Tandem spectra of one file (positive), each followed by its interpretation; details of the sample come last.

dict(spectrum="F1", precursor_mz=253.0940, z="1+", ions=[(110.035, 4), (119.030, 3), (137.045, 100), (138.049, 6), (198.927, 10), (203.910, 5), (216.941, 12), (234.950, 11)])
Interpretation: Ion C10H13N4O4+, likely [M+H]+ of C10H12N4O4; structure open. RT = 11.7 min.
Assigned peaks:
  137.045 C5H5N4O+ (C5H8O3 lost)
Ranked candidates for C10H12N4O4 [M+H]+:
  Deoxyinosine, O=c1[nH]cnc2c1ncn2C1CC(O)C(CO)O1 0.30
  none of these 0.70

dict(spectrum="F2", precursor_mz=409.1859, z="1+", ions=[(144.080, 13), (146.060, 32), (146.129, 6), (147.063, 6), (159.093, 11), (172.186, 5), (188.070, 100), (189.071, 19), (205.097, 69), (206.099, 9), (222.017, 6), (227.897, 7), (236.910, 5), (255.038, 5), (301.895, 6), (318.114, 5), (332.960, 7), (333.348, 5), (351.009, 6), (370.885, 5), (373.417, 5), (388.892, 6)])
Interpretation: The ion is C22H25N4O4+. Class: Indoles and derivatives. RT = 14.5 min.
Assigned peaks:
  318.114 C20H16NO3+ (C2H9N3O lost)
  255.038 C13H7N2O4+ (C9H18N2 lost)
  205.097 C11H13N2O2+
  188.070 C11H10NO2+
  159.093 C10H11N2+
  146.129 C6H16N3O+
  146.060 C9H8NO+
  144.080 C10H10N+

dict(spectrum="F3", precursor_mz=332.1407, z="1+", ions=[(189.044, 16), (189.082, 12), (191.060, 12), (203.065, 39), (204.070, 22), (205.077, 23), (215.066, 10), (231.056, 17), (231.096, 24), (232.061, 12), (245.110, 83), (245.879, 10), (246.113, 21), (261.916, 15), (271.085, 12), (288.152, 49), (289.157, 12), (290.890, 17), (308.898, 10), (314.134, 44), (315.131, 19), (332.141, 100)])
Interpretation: Ion C17H19FN3O3+, likely [M+H]+ of C17H18FN3O3; structure open. Class: Quinolines and derivatives. RT = 16.6 min.
Assigned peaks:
  332.141 C17H19FN3O3+ (precursor)
  314.134 C17H17FN3O2+ (H2O lost)
  288.152 C16H19FN3O+ (CO2 lost)
  271.085 C15H12FN2O2+ (C2H7NO lost)
  231.056 C12H8FN2O2+ (C5H11NO lost)
  191.060 C10H8FN2O+ (C7H11NO2 lost)
  189.082 C11H10FN2+ (C6H9NO3 lost)

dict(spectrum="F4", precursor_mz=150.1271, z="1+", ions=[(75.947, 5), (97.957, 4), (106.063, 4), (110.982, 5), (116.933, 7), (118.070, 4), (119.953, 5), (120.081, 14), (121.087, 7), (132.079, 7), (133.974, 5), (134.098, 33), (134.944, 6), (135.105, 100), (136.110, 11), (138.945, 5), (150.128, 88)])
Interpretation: The ion is C10H16N+. Class: Pyridines and derivatives. RT = 30.6 min.
Assigned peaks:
  150.128 C10H16N+ (precursor)
  134.098 C9H12N+ (CH4 lost)
  120.081 C8H10N+ (C2H6 lost)

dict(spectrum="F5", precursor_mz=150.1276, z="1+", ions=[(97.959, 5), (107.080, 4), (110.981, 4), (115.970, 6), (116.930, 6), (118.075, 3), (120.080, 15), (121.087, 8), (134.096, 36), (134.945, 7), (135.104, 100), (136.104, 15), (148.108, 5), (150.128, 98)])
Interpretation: The ion is C10H16N+. Class: Pyridines and derivatives. RT = 31.1 min.
Assigned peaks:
  150.128 C10H16N+ (precursor)
  134.096 C9H12N+ (CH4 lost)
  120.080 C8H10N+ (C2H6 lost)

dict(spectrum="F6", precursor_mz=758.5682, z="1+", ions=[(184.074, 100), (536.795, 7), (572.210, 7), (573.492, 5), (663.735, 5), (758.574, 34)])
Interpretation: Ion C42H81NO8P+, likely [M+H]+ of C42H80NO8P; structure open. Class: Glycerophospholipids. RT = 38.4 min.
Assigned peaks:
  758.574 C42H81NO8P+ (precursor)
  573.492 C37H65O4+ (C5H16NO4P lost)

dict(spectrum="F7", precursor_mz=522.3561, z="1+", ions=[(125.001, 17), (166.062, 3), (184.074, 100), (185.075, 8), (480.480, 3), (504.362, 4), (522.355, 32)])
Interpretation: The ion is C26H53NO7P+. Class: Glycerophospholipids. RT = 41.7 min.
Assigned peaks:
  522.355 C26H53NO7P+ (precursor)
  125.001 C2H6O4P+

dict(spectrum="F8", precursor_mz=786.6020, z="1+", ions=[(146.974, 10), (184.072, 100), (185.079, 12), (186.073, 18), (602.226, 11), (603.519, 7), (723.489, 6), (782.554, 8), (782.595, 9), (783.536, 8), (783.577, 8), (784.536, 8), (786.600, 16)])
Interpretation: The ion is C44H85NO8P+. Class: Glycerophospholipids. RT = 42.1 min

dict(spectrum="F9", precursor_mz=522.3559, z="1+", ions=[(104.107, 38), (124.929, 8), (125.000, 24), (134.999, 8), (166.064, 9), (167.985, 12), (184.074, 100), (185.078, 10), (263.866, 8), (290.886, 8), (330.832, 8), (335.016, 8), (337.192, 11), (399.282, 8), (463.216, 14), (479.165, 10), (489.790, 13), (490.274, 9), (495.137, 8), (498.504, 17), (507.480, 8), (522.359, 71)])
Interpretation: The ion is C26H53NO7P+. Class: Glycerophospholipids. RT = 42.2 min.
Assigned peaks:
  522.359 C26H53NO7P+ (precursor)
  125.000 C2H6O4P+
  104.107 C5H14NO+

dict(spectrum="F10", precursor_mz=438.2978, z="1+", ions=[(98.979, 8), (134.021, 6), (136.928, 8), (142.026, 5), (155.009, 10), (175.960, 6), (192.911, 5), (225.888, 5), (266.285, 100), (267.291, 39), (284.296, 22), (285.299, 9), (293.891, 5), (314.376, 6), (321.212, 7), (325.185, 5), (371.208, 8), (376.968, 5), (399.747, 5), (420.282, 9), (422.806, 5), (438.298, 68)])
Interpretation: Ion C21H45NO6P+, likely [M+H]+ of C21H44NO6P; structure open. RT = 42.3 min.
Assigned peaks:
  438.298 C21H45NO6P+ (precursor)
  284.296 C18H38NO+ (C3H7O5P lost)
  266.285 C18H36N+ (C3H9O6P lost)
  142.026 C2H9NO4P+

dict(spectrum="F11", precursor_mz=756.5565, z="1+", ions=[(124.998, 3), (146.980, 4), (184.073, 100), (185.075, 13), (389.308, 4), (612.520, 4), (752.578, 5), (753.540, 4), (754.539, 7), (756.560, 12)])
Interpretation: Ion C42H79NO8P+, likely [M+H]+ of C42H78NO8P; structure open. RT = 43.0 min

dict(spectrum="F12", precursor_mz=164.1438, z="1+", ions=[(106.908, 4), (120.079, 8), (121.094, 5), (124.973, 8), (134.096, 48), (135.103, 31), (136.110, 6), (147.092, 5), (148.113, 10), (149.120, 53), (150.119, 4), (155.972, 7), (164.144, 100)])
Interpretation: Ion C11H18N+, likely [M+H]+ of C11H17N; structure open. RT = 43.1 min.
Assigned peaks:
  164.144 C11H18N+ (precursor)
  148.113 C10H14N+ (CH4 lost)
  136.110 C9H14N+ (C2H4 lost)
  134.096 C9H12N+ (C2H6 lost)

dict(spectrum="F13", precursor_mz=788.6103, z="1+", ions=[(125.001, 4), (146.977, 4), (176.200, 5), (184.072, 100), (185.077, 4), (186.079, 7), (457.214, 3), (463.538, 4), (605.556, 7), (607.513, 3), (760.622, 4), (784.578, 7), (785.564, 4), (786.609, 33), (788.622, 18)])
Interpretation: Ion C44H87NO8P+, likely [M+H]+ of C44H86NO8P; structure open. Class: Glycerophospholipids. RT = 44.1 min.
Assigned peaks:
  788.622 C44H87NO8P+ (precursor)
  760.622 C43H87NO7P+ (CO lost)
  605.556 C39H73O4+ (C5H14NO4P lost)
  125.001 C2H6O4P+

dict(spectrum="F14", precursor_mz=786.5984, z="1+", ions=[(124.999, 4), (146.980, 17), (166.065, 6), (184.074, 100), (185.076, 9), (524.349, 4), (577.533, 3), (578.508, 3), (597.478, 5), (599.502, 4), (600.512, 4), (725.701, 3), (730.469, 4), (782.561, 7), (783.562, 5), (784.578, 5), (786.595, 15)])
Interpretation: The ion is C44H85NO8P+. Class: Glycerophospholipids. RT = 44.3 min.
Assigned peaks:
  786.595 C44H85NO8P+ (precursor)
  124.999 C2H6O4P+

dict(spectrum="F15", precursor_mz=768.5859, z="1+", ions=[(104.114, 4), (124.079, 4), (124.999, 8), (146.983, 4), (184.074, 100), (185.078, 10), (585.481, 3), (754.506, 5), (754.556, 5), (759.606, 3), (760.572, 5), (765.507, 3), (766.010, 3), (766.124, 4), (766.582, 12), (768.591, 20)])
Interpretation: Ion C44H83NO7P+, likely [M+H]+ of C44H82NO7P; structure open. RT = 44.9 min.
Assigned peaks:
  768.591 C44H83NO7P+ (precursor)
  124.999 C2H6O4P+

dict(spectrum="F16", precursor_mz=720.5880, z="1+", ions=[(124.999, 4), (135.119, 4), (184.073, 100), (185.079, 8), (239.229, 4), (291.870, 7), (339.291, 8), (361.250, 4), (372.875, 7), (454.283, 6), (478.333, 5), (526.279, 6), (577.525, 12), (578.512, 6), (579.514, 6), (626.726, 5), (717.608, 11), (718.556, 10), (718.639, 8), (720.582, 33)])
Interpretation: Ion C40H83NO7P+, likely [M+H]+ of C40H82NO7P; structure open. Class: Glycerophospholipids. RT = 45.1 min.
Assigned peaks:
  579.514 C33H72O5P+ (C7H11NO2 lost)
  577.525 C37H69O4+ (C3H14NO3P lost)
  478.333 C24H49NO6P+
  339.291 C21H39O3+
  124.999 C2H6O4P+

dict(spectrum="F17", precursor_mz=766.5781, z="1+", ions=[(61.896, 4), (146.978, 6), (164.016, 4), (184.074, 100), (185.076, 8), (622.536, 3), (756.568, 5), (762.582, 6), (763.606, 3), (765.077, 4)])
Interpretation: The ion is C44H81NO7P+. Class: Glycerophospholipids. RT = 45.2 min

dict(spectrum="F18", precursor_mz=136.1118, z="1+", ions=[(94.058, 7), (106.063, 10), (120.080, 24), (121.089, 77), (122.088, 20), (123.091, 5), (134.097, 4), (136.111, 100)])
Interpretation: The ion is C9H14N+. Class: Pyridines and derivatives. RT = 45.5 min.
Assigned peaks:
  136.111 C9H14N+ (precursor)
  120.080 C8H10N+ (CH4 lost)
  106.063 C7H8N+ (C2H6 lost)

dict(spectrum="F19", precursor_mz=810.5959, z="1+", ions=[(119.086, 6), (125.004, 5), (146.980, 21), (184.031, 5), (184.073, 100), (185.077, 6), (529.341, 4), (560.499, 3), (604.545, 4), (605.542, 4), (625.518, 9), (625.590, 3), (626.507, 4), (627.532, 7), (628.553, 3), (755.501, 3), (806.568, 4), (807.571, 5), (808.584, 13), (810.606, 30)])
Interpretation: Ion C46H85NO8P+, likely [M+H]+ of C46H84NO8P; structure open. Class: Glycerophospholipids. RT = 46.1 min.
Assigned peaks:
  810.606 C46H85NO8P+ (precursor)
  119.086 C9H11+

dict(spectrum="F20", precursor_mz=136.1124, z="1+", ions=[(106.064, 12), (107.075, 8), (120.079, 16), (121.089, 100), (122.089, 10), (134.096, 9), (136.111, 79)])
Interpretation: The ion is C9H14N+. RT = 46.5 min.
Assigned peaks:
  136.111 C9H14N+ (precursor)
  120.079 C8H10N+ (CH4 lost)
  106.064 C7H8N+ (C2H6 lost)

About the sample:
Sample origin: Homo sapiens
Instrument: maXis
Study design: Metabolomics of human cystic fibrosis lung tissue samples analysed by mass spectrometry.
Material: lung tissue
Clinical group: cystic fibrosis
Method: maXis instrument
Study: CysticFibrosis LungTissue
Repository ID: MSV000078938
